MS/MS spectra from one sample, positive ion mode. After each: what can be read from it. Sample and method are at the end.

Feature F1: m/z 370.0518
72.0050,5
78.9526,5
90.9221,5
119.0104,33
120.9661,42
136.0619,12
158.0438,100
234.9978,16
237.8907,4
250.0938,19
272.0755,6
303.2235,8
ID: Putatively adenosine 5'-monophosphate (C10H14N5O7P, [M+Na]+): Nc1ncnc2c1ncn2C1OC(COP(=O)(O)O)C(O)C1O. Compound class: Nucleosides, nucleotides, and analogues > Purine nucleotides. RT 6.0 min.
Fragment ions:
  158.0438: C5H5N5Na+
  136.0619: C5H6N5+ protonated adenine
  119.0104: C5H4NaO2+

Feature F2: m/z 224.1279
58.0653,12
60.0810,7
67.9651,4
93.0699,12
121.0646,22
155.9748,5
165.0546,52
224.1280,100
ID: The ion is C12H18NO3+. (p = 0.99). RT 6.1 min.
Fragment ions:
  224.1280: precursor
  165.0546: C9H9O3+ (C3H9N lost)
  121.0646: C8H9O+
  93.0699: C7H9+
  60.0810: C3H10N+
  58.0653: C3H8N+

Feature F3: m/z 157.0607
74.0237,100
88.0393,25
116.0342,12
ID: C6H9N2O3+; most likely C6H8N2O3 as [M+H]+. No structure assigned. Class: Carboxylic acids and derivatives. (p = 0.92). RT 6.1 min.
Fragment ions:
  116.0342: C4H6NO3+ (C2H3N lost)
  88.0393: C3H6NO2+ (C3H3NO lost)
  74.0237: C2H4NO2+ (C4H5NO lost)

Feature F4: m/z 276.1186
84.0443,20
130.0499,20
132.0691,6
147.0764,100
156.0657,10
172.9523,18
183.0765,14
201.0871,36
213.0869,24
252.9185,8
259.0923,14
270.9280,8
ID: The ion is C10H18N3O6+. Class: Carboxylic acids and derivatives. (p = 1.00). RT 6.1 min.
Fragment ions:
  259.0923: C10H15N2O6+ (NH3 lost)
  213.0869: C9H13N2O4+ (CH5NO2 lost)
  201.0871: C8H13N2O4+ (C2H5NO2 lost)
  183.0765: C8H11N2O3+ (C2H7NO3 lost)
  156.0657: C7H10NO3+
  147.0764: C5H11N2O3+
  130.0499: C5H8NO3+
  84.0443: C4H6NO+

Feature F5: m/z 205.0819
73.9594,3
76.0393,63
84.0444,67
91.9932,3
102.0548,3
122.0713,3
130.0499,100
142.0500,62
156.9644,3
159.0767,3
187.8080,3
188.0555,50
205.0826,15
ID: Putatively Glutamylglycine (C7H12N2O5, [M+H]+): C(=O)(O)CNC(=O)CCC(N)C(=O)O. RT 6.3 min.
Fragment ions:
  205.0826: precursor
  188.0555: C7H10NO5+ (NH3 lost)
  159.0767: C6H11N2O3+ (CH2O2 lost)
  142.0500: C6H8NO3+ (CH5NO2 lost)
  130.0499: C5H8NO3+ (C2H5NO2 lost)
  102.0548: C4H8NO2+ (*CCC(N)C(=O)O)
  84.0444: C4H6NO+
  76.0393: C2H6NO2+

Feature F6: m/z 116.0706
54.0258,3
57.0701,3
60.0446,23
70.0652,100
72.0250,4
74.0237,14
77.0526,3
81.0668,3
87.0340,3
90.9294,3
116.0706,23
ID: The ion is C5H10NO2+. Class: Carboxylic acids and derivatives. May be an in-source fragment. (p = 1.00). RT 6.3 min.
Fragment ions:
  116.0706: precursor
  74.0237: C2H4NO2+ (C3H6 lost)
  70.0652: C4H8N+ (CH2O2 lost)
  60.0446: C2H6NO+ (C3H4O lost)

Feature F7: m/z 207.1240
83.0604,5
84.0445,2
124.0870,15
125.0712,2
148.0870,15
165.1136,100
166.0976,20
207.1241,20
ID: C10H15N4O+; most likely C10H14N4O as [M+H]+. No structure assigned. (p = 0.81). RT 6.3 min.
Fragment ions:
  207.1241: precursor
  166.0976: C8H12N3O+ (C2H3N lost)
  165.1136: C8H13N4+ (C2H2O lost)
  148.0870: C8H10N3+ (C2H5NO lost)
  124.0870: C6H10N3+ (C4H5NO lost)
  83.0604: C4H7N2+

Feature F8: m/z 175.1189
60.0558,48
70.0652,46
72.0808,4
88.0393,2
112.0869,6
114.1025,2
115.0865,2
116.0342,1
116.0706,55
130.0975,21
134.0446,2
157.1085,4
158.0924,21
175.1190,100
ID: Neutral formula C6H14N4O2 ([M+H]+); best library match Arginine, SMILES N=C(N)NCCCC(N)C(=O)O. (Organic acids and derivatives / Carboxylic acids and derivatives). RT 6.3 min.
Fragment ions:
  175.1190: precursor
  158.0924: C6H12N3O2+ (NH3 lost)
  157.1085: C6H13N4O+ (H2O lost)
  130.0975: C5H12N3O+ (CH3NO lost)
  116.0706: C5H10NO2+ (*CCCC(N)C(=O)O)
  115.0865: C5H11N2O+ (CH4N2O lost)
  114.1025: C5H12N3+ (CH3NO2 lost)
  112.0869: C5H10N3+ (CH5NO2 lost)
  72.0808: C4H10N+
  70.0652: C4H8N+

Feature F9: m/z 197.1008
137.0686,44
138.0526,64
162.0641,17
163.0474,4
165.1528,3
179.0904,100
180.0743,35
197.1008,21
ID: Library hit: Arginine; C6H14N4O2; [M+Na]+; N(CCCC(N)C(=O)O)C(=N)N. RT 6.4 min.
Fragment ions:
  197.1008: precursor
  180.0743: C6H11N3NaO2+ (NH3 lost)
  179.0904: C6H12N4NaO+ (H2O lost)
  138.0526: C5H9NNaO2+ (CH5N3 lost)
  137.0686: C5H10N2NaO+ (CH4N2O lost)

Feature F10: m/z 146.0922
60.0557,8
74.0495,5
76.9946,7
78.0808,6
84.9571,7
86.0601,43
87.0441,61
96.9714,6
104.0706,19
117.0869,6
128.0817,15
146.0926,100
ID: [M+H]+, C5H11N3O2, C(=N)(N)NCCCC(=O)O, 4-guanidinobutanoic acid [level 2]. Class: Organic acids and derivatives > Carboxylic acids and derivatives. RT 6.4 min.
Fragment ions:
  146.0926: precursor
  128.0817: C5H10N3O+ (H2O lost)
  104.0706: C4H10NO2+ (CH2N2 lost)
  87.0441: C4H7O2+ (*CCCC(=O)O)
  86.0601: C4H8NO+ (CH4N2O lost)

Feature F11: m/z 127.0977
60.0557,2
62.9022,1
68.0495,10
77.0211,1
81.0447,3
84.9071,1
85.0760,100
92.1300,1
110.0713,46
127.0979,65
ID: C5H11N4+; most likely C5H10N4 as [M+H]+. No structure assigned. Class: Organonitrogen compounds. (p = 0.87). RT 6.4 min.
Fragment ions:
  127.0979: precursor
  110.0713: C5H8N3+ (NH3 lost)
  85.0760: C4H9N2+ (CH2N2 lost)
  68.0495: C4H6N+ (CH5N3 lost)
Possible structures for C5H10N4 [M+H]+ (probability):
  2-(3-cyanopropyl)guanidine, N#CCCCN=C(N)N: 0.49
  5,6-dihydro-1H-pyridazine-2-carboximidamide, N=C(N)N1C=CCCN1: 0.04
  none of these: 0.47

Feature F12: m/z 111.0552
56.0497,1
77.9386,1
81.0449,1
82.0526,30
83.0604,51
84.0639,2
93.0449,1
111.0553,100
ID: The ion is C5H7N2O+. May be an in-source fragment. (p = 1.00). RT 6.4 min.
Fragment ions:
  111.0553: precursor
  83.0604: C4H7N2+ (CO lost)

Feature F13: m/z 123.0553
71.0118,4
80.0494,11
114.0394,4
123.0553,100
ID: C6H7N2O+; most likely C6H6N2O as [M+H]+. No structure assigned. (p = 0.98). RT 6.5 min.
Fragment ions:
  123.0553: precursor
  80.0494: C5H6N+ (HNCO lost)
Possible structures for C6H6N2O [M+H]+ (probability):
  Nicotinamide, NC(=O)c1cccnc1: 0.48
  Isonicotinamide, NC(=O)c1ccncc1: 0.08
  4H-pyrrolo[1,2-e][1,2,5]oxadiazine, C1=NOc2cccn2C1: 0.07
  none of these: 0.37

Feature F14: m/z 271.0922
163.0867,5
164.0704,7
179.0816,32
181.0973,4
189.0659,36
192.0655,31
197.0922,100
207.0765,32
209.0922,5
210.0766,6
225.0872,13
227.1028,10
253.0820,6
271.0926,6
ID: C11H15N2O6+; most likely C11H14N2O6 as [M+H]+. No structure assigned. (p = 0.87). RT 6.5 min.
Fragment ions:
  271.0926: precursor
  253.0820: C11H13N2O5+ (H2O lost)
  227.1028: C10H15N2O4+ (CO2 lost)
  225.0872: C10H13N2O4+ (CH2O2 lost)
  210.0766: C10H12NO4+ (CH3NO2 lost)
  209.0922: C10H13N2O3+ (CH2O3 lost)
  207.0765: C10H11N2O3+ (CH2O2 + H2O lost)
  197.0922: C9H13N2O3+ (C2H2O3 lost)
  192.0655: C10H10NO3+ (CH5NO3 lost)
  189.0659: C10H9N2O2+ (CH6O4 lost)
  179.0816: C9H11N2O2+ (C2H4O4 lost)
  164.0704: C9H10NO2+
  163.0867: C9H11N2O+

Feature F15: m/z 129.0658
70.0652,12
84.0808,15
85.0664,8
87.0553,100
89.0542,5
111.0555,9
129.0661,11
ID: The ion is C5H9N2O2+. (p = 1.00). RT 6.5 min.
Fragment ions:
  129.0661: precursor
  111.0555: C5H7N2O+ (H2O lost)
  87.0553: C3H7N2O+ (C2H2O lost)
  70.0652: C4H8N+ (CHNO2 lost)

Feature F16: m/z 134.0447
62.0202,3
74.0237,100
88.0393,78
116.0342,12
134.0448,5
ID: C4H7NO4, seen as [M+H]+; assigned to Aspartic acid, NC(CC(=O)O)C(=O)O. Class: Carboxylic acids and derivatives. (p = 0.97). RT 6.5 min.
Fragment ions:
  134.0448: precursor
  116.0342: C4H6NO3+ (H2O lost)
  88.0393: C3H6NO2+ (CH2O2 lost)
  74.0237: C2H4NO2+ (C2H4O2 lost)
Possible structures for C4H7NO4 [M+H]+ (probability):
  Aspartic acid, NC(CC(=O)O)C(=O)O: 0.97
  none of these: 0.03

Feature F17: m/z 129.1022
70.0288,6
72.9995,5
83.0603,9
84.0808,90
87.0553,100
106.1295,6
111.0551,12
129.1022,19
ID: C6H13N2O+; most likely C6H12N2O as [M+H]+. No structure assigned. Class: Carboxylic acids and derivatives. (p = 0.98). RT 6.5 min.
Fragment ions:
  129.1022: precursor
  87.0553: C3H7N2O+ (C3H6 lost)
  84.0808: C5H10N+ (CH3NO lost)
  83.0603: C4H7N2+ (C2H6O lost)
  70.0288: C3H4NO+ (C3H9N lost)

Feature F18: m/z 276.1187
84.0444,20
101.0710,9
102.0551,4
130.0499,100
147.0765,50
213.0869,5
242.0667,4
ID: The ion is C10H18N3O6+. Class: Carboxylic acids and derivatives. (p = 1.00). RT 6.5 min.
Fragment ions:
  213.0869: C9H13N2O4+ (CH5NO2 lost)
  147.0765: C5H11N2O3+
  130.0499: C5H8NO3+
  102.0551: C4H8NO2+
  101.0710: C4H9N2O+
  84.0444: C4H6NO+

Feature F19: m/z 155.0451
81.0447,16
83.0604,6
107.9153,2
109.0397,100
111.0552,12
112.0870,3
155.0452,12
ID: C6H7N2O3+; most likely C6H6N2O3 as [M+H]+. No structure assigned. (p = 0.95). RT 6.5 min.
Fragment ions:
  155.0452: precursor
  111.0552: C5H7N2O+ (CO2 lost)
  109.0397: C5H5N2O+ (CH2O2 lost)
  83.0604: C4H7N2+ (C2O3 lost)
  81.0447: C4H5N2+ (C2H2O3 lost)
Possible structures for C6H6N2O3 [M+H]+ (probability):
  3-(1H-imidazol-5-yl)-2-oxopropanoic acid, O=C(O)C(=O)Cc1cnc[nH]1: 0.45
  none of these: 0.55

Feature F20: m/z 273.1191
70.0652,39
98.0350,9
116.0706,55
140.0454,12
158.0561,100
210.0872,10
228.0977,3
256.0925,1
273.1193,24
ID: C10H17N4O5+; most likely C10H16N4O5 as [M+H]+. No structure assigned. Class: Carboxylic acids and derivatives. (p = 0.96). RT 6.5 min.
Fragment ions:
  273.1193: precursor
  210.0872: C9H12N3O3+ (CH5NO2 lost)
  158.0561: C5H8N3O3+
  140.0454: C5H6N3O2+
  116.0706: C5H10NO2+
  98.0350: C3H4N3O+
  70.0652: C4H8N+
Possible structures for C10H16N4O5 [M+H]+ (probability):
  NC(CCCN=C1NC(=O)C(CC(=O)O)N1)C(=O)O (in silico): 0.21
  none of these: 0.79

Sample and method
Source: Komagataella phaffii
Acquired on: Q Exactive HF
Method: HILIC BEH Amide, positive mode, ddMS2, Q Exactive HF
Carbon isotope: 12C (unlabelled)
Title: Komagataella phaffii metabolites BEH Amide 10mM HCOONH4 15min
Tags: yeast, HILIC, metabolites
Repository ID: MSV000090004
